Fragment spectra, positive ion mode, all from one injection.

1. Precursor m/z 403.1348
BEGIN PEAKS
253.0817:100 C11H13N2O5+ (C5H10O5 lost)
236.0554:69 C11H10NO5+ (C5H13NO5 lost)
192.0655:35 C10H10NO3+
271.0923:33 C11H15N2O6+ (C5H8O4 lost)
403.1347:25 precursor
164.0707:22 C9H10NO2+
86.0602:19 C4H8NO+
190.0501:16 C10H8NO3+
130.0499:15 C5H8NO3+
146.0600:12 C9H8NO+
END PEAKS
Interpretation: Likely formula C16H22N2O10 ([M+H]+, ion C16H23N2O10+). Likely class: Carboxylic acids and derivatives. Observed at 122 s.
Possible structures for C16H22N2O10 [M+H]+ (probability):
  0.21 NC(=O)CCC(NC(=O)c1ccc(COC2OCC(O)C(O)C2O)o1)C(=O)O (in silico)
  0.79 other

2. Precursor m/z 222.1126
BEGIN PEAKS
222.1128:100 precursor
119.0492:67 C8H7O+ (C4H9NO2 lost)
178.1227:49 C11H16NO+ (CO2 lost)
91.0542:40 C7H7+ (C5H9NO3 lost)
135.0440:34 C8H7O2+ (C4H9NO lost)
163.0389:15 C9H7O3+ (C3H9N lost)
118.0413:12 C8H6O+•
121.0648:12 C8H9O+ (C4H7NO2 lost)
204.0863:6
107.0492:6 C7H7O+ (C5H9NO2 lost)
END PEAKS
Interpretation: The ion is C12H16NO3+. Observed at 106 s.

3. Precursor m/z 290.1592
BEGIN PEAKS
290.1594:100 precursor
186.1125:20 C9H16NO3+ (C4H8O3 lost)
173.1398:16
230.1388:16 C11H20NO4+ (C2H4O2 lost)
84.0809:10 C5H10N+
118.0864:4 C5H12NO2+ (C8H12O4 lost)
272.1488:4 C13H22NO5+ (H2O lost)
128.0706:4 C6H10NO2+ (C7H14O4 lost)
114.0914:3 C6H12NO+ (C7H12O5 lost)
156.1136:2
END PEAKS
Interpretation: The ion is C13H24NO6+. Observed at 101 s.

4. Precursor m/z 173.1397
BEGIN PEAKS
114.0913:100 C6H12NO+ (piece *CCCCNC(C)=O)
173.1398:48 precursor
156.1132:43 C7H14N3O+ (NH3 lost)
113.1073:40 C6H13N2+ (CH4N2O lost)
115.0866:13 C5H11N2O+ (C2H6N2 lost)
72.0810:12
131.1179:6 C6H15N2O+ (CH2N2 lost)
72.0446:4
END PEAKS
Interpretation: Level 2: Acetylagmatine | C7H16N4O | [M+H]+ | CC(=O)NCCCCN=C(N)N. Observed at 100 s.

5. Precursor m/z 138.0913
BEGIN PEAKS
121.0648:100 C8H9O+ (NH3 lost)
93.0699:11 C7H9+ (CH3NO lost)
103.0542:6 C8H7+ (H2O + NH3 lost)
91.0542:5 C7H7+ (CH5NO lost)
95.0491:3
END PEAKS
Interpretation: The ion is C8H12NO+. Likely class: Benzene and substituted derivatives. Observed at 102 s.

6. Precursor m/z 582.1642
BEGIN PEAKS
582.1646:100 precursor
379.0849:95 C12H20NaO12+
203.0526:19 C6H12NaO6+
138.0549:6 C7H8NO2+
226.0684:6 C8H13NNaO5+
245.0643:4
END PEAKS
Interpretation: Likely formula C20H33NO17 ([M+Na]+, ion C20H33NNaO17+). Observed at 115 s.

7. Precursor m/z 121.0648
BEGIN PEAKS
121.0647:100 precursor
103.0542:49 C8H7+ (H2O lost)
93.0699:48 C7H9+ (CO lost)
91.0542:36 C7H7+ (CH2O lost)
95.0491:26 C6H7O+ (C2H2 lost)
105.0447:3
77.0387:3 C6H5+ (C2H4O lost)
END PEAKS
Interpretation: The ion is C8H9O+. Observed at 102 s.

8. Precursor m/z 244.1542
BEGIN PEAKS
186.1125:100 C9H16NO3+ (C3H6O lost)
244.1542:50 precursor
84.0809:27 C5H10N+ (C7H12O4 lost)
126.0913:6 C7H12NO+ (C5H10O3 lost)
82.0653:4
115.0866:4
140.1070:3
70.0654:3
168.1020:3
128.0707:2
END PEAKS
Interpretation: The ion is C12H22NO4+. Observed at 102 s.

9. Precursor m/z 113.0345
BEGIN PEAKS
113.0345:100 precursor
70.0291:38 C3H4NO+ (HNCO lost)
96.0080:27 C4H2NO2+ (NH3 lost)
71.9296:8
71.9405:5
84.0809:5
95.0240:4 C4H3N2O+ (H2O lost)
72.9374:4
90.9477:3
108.9583:1
END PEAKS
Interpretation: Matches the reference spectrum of Uracil. Formula C4H4N2O2, ion [M+H]+, structure O=c1[nH]ccc(=O)[nH]1. (Organoheterocyclic compounds / Diazines). Observed at 117 s.

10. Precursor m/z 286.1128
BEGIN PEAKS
93.0546:100 C3H9O3+ (C6H11NO6 lost)
141.0182:78 C6H5O4+ (C3H15NO5 lost)
75.0443:34 C3H7O2+
124.0393:23
95.0128:16 C5H3O2+ (C4H17NO7 lost)
185.0921:13
70.0656:11
251.0768:10 C9H15O8+ (H2O + NH3 lost)
85.0286:10 C4H5O2+
159.0287:9 C6H7O5+ (C3H13NO4 lost)
END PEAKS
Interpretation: The ion is C9H20NO9+. Observed at 124 s.

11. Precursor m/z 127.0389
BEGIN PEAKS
127.0390:100 precursor
109.0284:44 C6H5O2+ (H2O lost)
81.0337:33 C5H5O+ (CH2O2 lost)
99.0440:20 C5H7O2+ (CO lost)
71.0494:12 C4H7O+ (C2O2 lost)
104.0123:3
85.0286:3 C4H5O2+ (C2H2O lost)
97.0284:2
113.0176:2
83.0129:2 C4H3O2+ (C2H4O lost)
END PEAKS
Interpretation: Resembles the [M+H]+ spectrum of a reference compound (Cc1cc(O)c(C)o1, m/z 113.0597); the precursor differs by +O -H2. Formula C6H6O3, [M+H]+. Treat the relationship as a lead only. Observed at 98 s.

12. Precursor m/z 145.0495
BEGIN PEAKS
99.0441:100 C5H7O2+ (CH2O2 lost)
71.0494:26 C4H7O+ (C2H2O3 lost)
127.0390:23 C6H7O3+ (H2O lost)
145.0496:19 precursor
85.0285:11 C4H5O2+ (C2H4O2 lost)
81.0336:11 C5H5O+ (CH2O2 + H2O lost)
122.0192:9
121.9662:8
130.9819:5
83.0129:3
END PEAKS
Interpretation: The ion is C6H9O4+. Observed at 96 s.

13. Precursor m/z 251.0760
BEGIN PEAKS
93.0547:100 C3H9O3+ (C6H6O5 lost)
75.0443:58 C3H7O2+ (C6H8O6 lost)
85.0285:17 C4H5O2+ (C5H10O6 lost)
103.0390:13 C4H7O3+ (C5H8O5 lost)
73.0286:7 C3H5O2+ (C6H10O6 lost)
101.0234:4 C4H5O3+ (C5H10O5 lost)
141.0181:3
233.1581:3
159.0289:3
113.0234:2
END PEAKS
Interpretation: Tentative composition C9H15O8+. Observed at 122 s.
Possible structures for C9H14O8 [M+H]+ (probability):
  0.19 O=C1OC(C(O)CO)C(OCC(O)CO)=C1O
  0.12 O=C1OC(C(O)CO)C(O)=C1OCC(O)CO
  0.05 O=C1OC(C(CO)OCC(O)CO)C(O)=C1O
  0.64 other

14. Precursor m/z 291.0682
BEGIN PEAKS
291.0683:100 precursor
115.0365:15 C3H8NaO3+ (C6H8O6 lost)
199.0213:4 C6H8NaO6+ (C3H8O3 lost)
162.9999:3
157.0474:1 C5H10NaO4+ (C4H6O5 lost)
129.0523:1 C4H10NaO3+ (C5H6O6 lost)
126.0550:1
84.0809:1
159.0278:1
138.0553:1
END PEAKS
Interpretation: Likely formula C9H16O9 ([M+Na]+, ion C9H16NaO9+). Observed at 119 s.
Possible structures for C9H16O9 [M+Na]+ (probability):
  0.09 O=C(O)C1OC(OCC(O)CO)C(O)C(O)C1O (in silico)
  0.08 O=C(O)C1OC(OC(CO)CO)C(O)C(O)C1O (in silico)
  0.83 other

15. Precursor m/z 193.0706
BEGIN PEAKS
111.0441:100 C6H7O2+ (CH6O4 lost)
95.0492:91 C6H7O+ (CH6O5 lost)
129.0546:81 C6H9O3+ (CH2O2 + H2O lost)
83.0493:60 C5H7O+ (C2H6O5 lost)
139.0390:31 C7H7O3+ (3 H2O lost)
147.0652:21 C6H11O4+ (CH2O2 lost)
93.0336:19 C6H5O+ (CH8O5 lost)
105.0336:13
85.0285:12 C4H5O2+ (C3H8O4 lost)
176.1072:12
END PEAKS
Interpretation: Quinic acid, C7H12O6, [M+H]+, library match (level 2). SMILES OC1CC(O)(C(=O)O)CC(O)C1O. Observed at 104 s.

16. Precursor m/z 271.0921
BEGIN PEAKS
236.0552:100 C11H10NO5+ (H2O + NH3 lost)
253.0817:89 C11H13N2O5+ (H2O lost)
271.0922:81 precursor
192.0654:50 C10H10NO3+ (CH5NO3 lost)
84.0809:47 C5H10N+ (C6H5NO6 lost)
86.0601:41 C4H8NO+ (C7H7NO5 lost)
254.0656:37 C11H12NO6+ (NH3 lost)
164.0705:34 C9H10NO2+ (C2H5NO4 lost)
130.0500:31 C5H8NO3+ (C6H7NO3 lost)
190.0496:31 C10H8NO3+ (CH7NO3 lost)
END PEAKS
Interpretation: Likely formula C11H14N2O6 ([M+H]+, ion C11H15N2O6+). Likely class: Carboxylic acids and derivatives. Observed at 103 s.

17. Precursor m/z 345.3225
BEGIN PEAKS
345.3225:100 precursor
112.1120:92 C7H14N+
129.1386:46 C7H17N2+
200.1644:26 C11H22NO2+ (C7H19N3 lost)
84.0809:24 C5H10N+
271.2375:16 C15H31N2O2+ (C3H10N2 lost)
182.1540:13 C11H20NO+ (C7H21N3O lost)
72.0811:5 C4H10N+
328.2956:4
130.1226:3
END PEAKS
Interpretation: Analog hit: 3-hydroxydecanoyl spermine | CCCCCCCC(O)CC(=O)NCCCNCCCCNCCCN | [M+H]+ | delta -28.0313 | -C2H4. That gives C18H40N4O2 ([M+H]+). Reads as C2H4 fewer (chain two carbons shorter). The link is tentative. Observed at 98 s.

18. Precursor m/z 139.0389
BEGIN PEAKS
95.0492:100 C6H7O+ (CO2 lost)
83.0493:36 C5H7O+ (C2O2 lost)
121.0284:27 C7H5O2+ (H2O lost)
93.0335:22 C6H5O+ (CH2O2 lost)
111.0441:21 C6H7O2+ (CO lost)
139.0391:19 precursor
122.0681:8
121.0396:4
121.0647:3
105.0448:3
END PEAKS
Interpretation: The ion is C7H7O3+. Possibly formed in the source. Observed at 104 s.

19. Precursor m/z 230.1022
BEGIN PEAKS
230.1023:100 precursor
72.0447:25 C3H6NO+ (C7H10O4 lost)
212.0919:22 C10H14NO4+ (H2O lost)
194.0811:14 C10H12NO3+ (2 H2O lost)
95.0492:11 C6H7O+ (C4H9NO4 lost)
176.0705:9 C10H10NO2+ (3 H2O lost)
123.0441:7 C7H7O2+ (C3H9NO3 lost)
141.0548:7 C7H9O3+ (C3H7NO2 lost)
166.0863:6 C9H12NO2+ (CH2O2 + H2O lost)
148.0757:6 C9H10NO+ (CH6O4 lost)
END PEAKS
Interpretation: The ion is C10H16NO5+. Observed at 121 s.

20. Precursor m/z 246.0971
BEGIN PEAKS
246.0970:100 precursor
172.0605:56 C7H10NO4+ (C3H6O2 lost)
101.0233:45 C4H5O3+ (C6H11NO3 lost)
140.0341:38 C6H6NO3+ (C4H10O3 lost)
200.0553:34 C8H10NO5+ (C2H6O lost)
100.0393:32 C4H6NO2+ (C6H10O4 lost)
72.0447:27 C3H6NO+ (C7H10O5 lost)
128.0342:25 C5H6NO3+ (C5H10O3 lost)
144.0291:18 C5H6NO4+ (C5H10O2 lost)
199.9765:15
END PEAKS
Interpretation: The ion is C10H16NO6+. Observed at 108 s.

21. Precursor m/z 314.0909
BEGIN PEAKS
136.0618:100 C5H6N5+ (C6H10O4S lost)
97.0284:61 C5H5O2+
314.0905:12 precursor
164.0566:10 C6H6N5O+ (C5H10O3S lost)
112.1121:9
296.0804:5
129.1387:5
143.0160:5 C6H7O2S+ (C5H9N5O2 lost)
178.0724:5 C7H8N5O+ (C4H8O3S lost)
168.1383:4
END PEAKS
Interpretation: [M+H]+ of C11H15N5O4S. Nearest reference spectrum 5'-Deoxy-5'-(methylsulfinyl)adenosine, CS(=O)CC1OC(n2cnc3c(N)ncnc32)C(O)C1O; the fit is partial, so an isomer is as likely. Belongs to 5'-deoxyribonucleosides. Observed at 128 s.

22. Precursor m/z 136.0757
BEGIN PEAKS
91.0542:100 C7H7+ (CH3NO lost)
136.0756:49 precursor
119.0491:42 C8H7O+ (NH3 lost)
118.0650:5 C8H8N+ (H2O lost)
107.0490:4
72.9374:3
90.9477:3
125.9610:3
109.0646:2
END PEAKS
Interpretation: The ion is C8H10NO+. Possibly formed in the source. Observed at 118 s.

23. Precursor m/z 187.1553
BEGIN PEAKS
114.0913:100 C6H12NO+ (C2H7N3 lost)
187.1554:50 precursor
113.1073:25 C6H13N2+ (C2H6N2O lost)
131.1179:24 C6H15N2O+ (C2H4N2 lost)
156.1132:18 C7H14N3O+ (CH5N lost)
72.0810:14 C4H10N+ (C4H9N3O lost)
129.1022:14 C6H13N2O+ (C2H6N2 lost)
170.1288:13 C8H16N3O+ (NH3 lost)
115.0866:5 C5H11N2O+ (C3H8N2 lost)
72.0446:3
END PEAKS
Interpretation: Likely formula C8H18N4O ([M+H]+, ion C8H19N4O+). Observed at 107 s.
Possible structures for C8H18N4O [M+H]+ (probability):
  0.13 CN=C(N)NCCCCNC(C)=O (in silico)
  0.87 other

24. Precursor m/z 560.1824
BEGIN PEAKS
138.0550:100 C7H8NO2+
126.0550:56 C6H8NO2+
204.0868:48 C8H14NO5+
84.0445:25 C4H6NO+
168.0656:24 C8H10NO3+
186.0761:22 C8H12NO4+
144.0656:22 C6H10NO3+
96.0444:9 C5H6NO+
98.0600:6 C5H8NO+
109.0285:3
END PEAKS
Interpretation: The ion is C20H34NO17+. Likely class: Organooxygen compounds. Observed at 110 s.

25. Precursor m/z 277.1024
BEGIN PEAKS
84.0445:100 C4H6NO+ (C6H11NO6 lost)
148.0604:69 C5H10NO4+ (piece *NC(CCC(=O)O)C(=O)O)
130.0499:57 C5H8NO3+ (piece *C(=O)CCC(N)C(=O)O)
102.0549:31 C4H8NO2+ (piece *CCC(N)C(=O)O)
168.0656:10 C8H10NO3+ (C2H7NO4 lost)
214.0711:9 C9H12NO5+ (CH5NO2 lost)
260.0761:7 C10H14NO7+ (NH3 lost)
196.0602:4 C9H10NO4+ (CH7NO3 lost)
147.0138:3
85.0283:3 C4H5O2+ (C6H12N2O5 lost)
END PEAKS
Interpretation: Putatively .gamma.-Glutamyl-L-glutamic Acid (C10H16N2O7, [M+H]+): NC(CCC(=O)NC(CCC(=O)O)C(=O)O)C(=O)O. Compound class: Organic acids and derivatives > Carboxylic acids and derivatives. Observed at 113 s.

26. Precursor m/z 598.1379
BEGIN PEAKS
162.0762:100 C6H12NO4+
261.0367:53 C6H14O9P+
98.9842:23 H4O4P+
109.0284:20 C6H5O2+
81.0336:14 C5H5O+
72.0447:12 C3H6NO+
84.0445:9 C4H6NO+
144.0655:9 C6H10NO3+
127.0389:8 C6H7O3+
163.0602:7 C6H11O5+
END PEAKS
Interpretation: The ion is C18H33NO19P+. Likely class: Organooxygen compounds. Observed at 115 s.

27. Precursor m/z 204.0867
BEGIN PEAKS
204.0867:100 precursor
114.0550:74 C5H8NO2+ (C3H6O3 lost)
138.0550:70 C7H8NO2+ (CH6O3 lost)
126.0550:63 C6H8NO2+ (C2H6O3 lost)
158.0813:60 C7H12NO3+ (CH2O2 lost)
84.0445:48 C4H6NO+ (C4H8O4 lost)
70.0655:38 C4H8N+ (C4H6O5 lost)
144.0656:32 C6H10NO3+ (C2H4O2 lost)
96.0444:28 C5H6NO+ (C3H8O4 lost)
97.0285:25 C5H5O2+ (C3H9NO3 lost)
END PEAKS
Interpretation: The ion is C8H14NO5+. Observed at 106 s.
Possible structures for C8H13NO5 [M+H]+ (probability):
  0.36 1-(3-carboxy-3-hydroxypropyl)azetidine-2-carboxylic acid, O=C(O)C(O)CCN1CCC1C(=O)O
  0.64 other

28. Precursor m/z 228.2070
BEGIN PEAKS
140.1070:100 C8H14NO+ (C4H12N2 lost)
72.0810:48 C4H10N+ (C8H16N2O lost)
228.2071:26 precursor
83.0492:22 C5H7O+ (C7H19N3 lost)
211.1805:19 C12H23N2O+ (NH3 lost)
157.1333:10 C8H17N2O+ (C4H9N lost)
112.0757:3 C6H10NO+ (C6H16N2 lost)
END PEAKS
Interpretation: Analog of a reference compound (CCCC(=O)NCCCCNCCCN); mass difference +12.0000, +C. Likely C12H25N3O, observed as [M+H]+. Treat the relationship as a lead only. Observed at 100 s.

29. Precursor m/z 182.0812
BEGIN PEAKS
136.0757:100 C8H10NO+ (CH2O2 lost)
123.0440:46 C7H7O2+ (C2H5NO lost)
119.0492:36 C8H7O+ (CH5NO2 lost)
165.0548:31 C9H9O3+ (NH3 lost)
91.0543:21 C7H7+ (C2H5NO3 lost)
147.0441:19 C9H7O2+ (H2O + NH3 lost)
95.0492:9 C6H7O+ (C3H5NO2 lost)
182.0813:5 precursor
END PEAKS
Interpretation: The ion is C9H12NO3+. Observed at 111 s.

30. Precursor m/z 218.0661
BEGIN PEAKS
156.0655:100 C7H10NO3+ (CH2O3 lost)
172.0605:85 C7H10NO4+ (CH2O2 lost)
218.0658:69 precursor
130.0499:42 C5H8NO3+ (C3H4O3 lost)
190.0709:39 C7H12NO5+ (CO lost)
72.0446:26 C3H6NO+ (C5H6O5 lost)
94.0288:19 C5H4NO+ (C3H8O5 lost)
200.0552:15 C8H10NO5+ (H2O lost)
128.0706:13 C6H10NO2+ (C2H2O4 lost)
170.0448:13 C7H8NO4+ (CH4O2 lost)
END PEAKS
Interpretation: The ion is C8H12NO6+. Observed at 119 s.

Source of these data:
Organism: Solanum lycopersicum
Mass spectrometer: Q Exactive
Study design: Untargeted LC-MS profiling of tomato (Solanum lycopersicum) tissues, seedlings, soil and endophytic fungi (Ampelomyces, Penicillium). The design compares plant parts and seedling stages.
Time: 1 days post planting
Material: Seedling
Extract: methanol-water (1:1)
Method: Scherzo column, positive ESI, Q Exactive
Study: Tomato Endophyte Positive Mode
Repository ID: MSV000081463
